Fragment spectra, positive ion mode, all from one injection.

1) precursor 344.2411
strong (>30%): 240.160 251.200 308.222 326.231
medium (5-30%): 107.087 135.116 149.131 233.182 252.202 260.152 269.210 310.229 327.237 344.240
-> Tentative composition C18H34NO5+. It comes off at 4.1 min.
Peaks: 135.116: C10H15+ | 149.131: C11H17+ | 240.160: C13H22NO3+ | 251.200: C16H27O2+ | 269.210: C16H29O3+ | 308.222: C18H30NO3+ | 326.231: C18H32NO4+ | 344.240: C18H34NO5+ (precursor)

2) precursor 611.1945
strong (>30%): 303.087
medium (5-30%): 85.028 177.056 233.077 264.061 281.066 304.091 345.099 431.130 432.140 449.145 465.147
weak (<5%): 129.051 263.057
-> Level 3: C28H34O15 | [M+H]+ | Hesperidin or isomer | COc1ccc(C2CC(=O)c3c(O)cc(OC4OC(COC5OC(C)C(O)C(O)C5O)C(O)C(O)C4O)cc3O2)cc1O The isomer Neohesperidin (COc1ccc(C2CC(=O)c3c(O)cc(OC4OC(CO)C(O)C(O)C4OC4OC(C)C(O)C(O)C4O)cc3O2)cc1O) fits about as well. Compound class: Flavonoids. It comes off at 3.1 min.
Peaks: 85.028: C4H5O2+ | 303.087: C16H15O6+ | 345.099: C18H17O7+ | 431.130: C22H23O9+ | 449.145: C22H25O10+

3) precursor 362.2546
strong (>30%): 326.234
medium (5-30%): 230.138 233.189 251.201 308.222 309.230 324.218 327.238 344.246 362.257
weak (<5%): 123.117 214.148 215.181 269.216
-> Likely formula C18H35NO6 ([M+H]+, ion C18H36NO6+). Likely class: Carboxylic acids and derivatives. It comes off at 3.2 min.
Chance of each structure for C18H35NO6 [M+H]+: O=C(O)CNC(=O)CCCCCCCC(O)C(O)CCCCCCO (in silico), p=0.17 | not listed, p=0.83
Peaks: 123.117: C9H15+ | 215.181: C16H23+ | 230.138: C11H20NO4+ | 233.189: C16H25O+ | 251.201: C16H27O2+ | 308.222: C18H30NO3+ | 326.234: C18H32NO4+ | 362.257: C18H36NO6+ (precursor)

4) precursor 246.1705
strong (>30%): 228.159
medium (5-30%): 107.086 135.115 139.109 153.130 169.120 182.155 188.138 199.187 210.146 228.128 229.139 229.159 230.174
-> The ion is C12H24NO4+. It comes off at 3.0 min.
Peaks: 107.086: C8H11+ | 182.155: C11H20NO+ | 228.159: C12H22NO3+

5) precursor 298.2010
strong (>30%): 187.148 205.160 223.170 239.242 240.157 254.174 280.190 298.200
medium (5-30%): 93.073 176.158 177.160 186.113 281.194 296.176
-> The ion is C16H28NO4+. It comes off at 3.1 min.
Chance of each structure for C16H27NO4 [M+H]+: penicillenol A2, CCCCCCC(C)C(O)=C1C(=O)C(C(C)O)N(C)C1=O, p=0.15 | not listed, p=0.85
Peaks: 186.113: C9H16NO3+ | 187.148: C14H19+ | 205.160: C14H21O+ | 223.170: C14H23O2+ | 254.174: C14H24NO3+ | 280.190: C16H26NO3+ | 298.200: C16H28NO4+ (precursor)

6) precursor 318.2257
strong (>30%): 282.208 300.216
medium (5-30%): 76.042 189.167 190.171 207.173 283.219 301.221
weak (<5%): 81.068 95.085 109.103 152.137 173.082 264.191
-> Likely formula C16H31NO5 ([M+H]+, ion C16H32NO5+). Likely class: Carboxylic acids and derivatives. It comes off at 3.2 min.
Peaks: 207.173: C14H23O+ | 282.208: C16H28NO3+ | 300.216: C16H30NO4+

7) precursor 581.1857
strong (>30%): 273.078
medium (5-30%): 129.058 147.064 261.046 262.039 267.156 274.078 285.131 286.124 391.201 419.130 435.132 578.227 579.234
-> The ion is C27H33O14+. It comes off at 3.0 min.
Peaks: 147.064: C6H11O4+ | 261.046: C6H13O11+ | 267.156: C15H23O4+ | 273.078: C15H13O5+ | 285.131: C14H21O6+ | 419.130: C21H23O9+ | 435.132: C21H23O10+

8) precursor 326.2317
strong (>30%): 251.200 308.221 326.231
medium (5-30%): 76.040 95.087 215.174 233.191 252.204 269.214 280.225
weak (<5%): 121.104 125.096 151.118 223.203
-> The ion is C18H32NO4+. Likely class: Carboxylic acids and derivatives. It comes off at 3.3 min.
Peaks: 76.040: C2H6NO2+ | 125.096: C8H13O+ | 233.191: C16H25O+ | 251.200: C16H27O2+ | 280.225: C17H30NO2+ | 308.221: C18H30NO3+ | 326.231: C18H32NO4+ (precursor)

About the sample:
Species: Homo sapiens
Mass spectrometer: maXis
Study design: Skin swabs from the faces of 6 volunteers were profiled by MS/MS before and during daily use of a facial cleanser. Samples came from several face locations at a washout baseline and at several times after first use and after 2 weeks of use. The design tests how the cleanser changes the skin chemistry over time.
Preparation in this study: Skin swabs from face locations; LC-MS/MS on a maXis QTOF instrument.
Run details: treatment: Colgate facial cleanser; material: facial skin swab; time: day 14, 88 hours after use
Project: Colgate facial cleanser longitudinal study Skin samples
Keywords: Facial cleanser, skin, temporal
Accession: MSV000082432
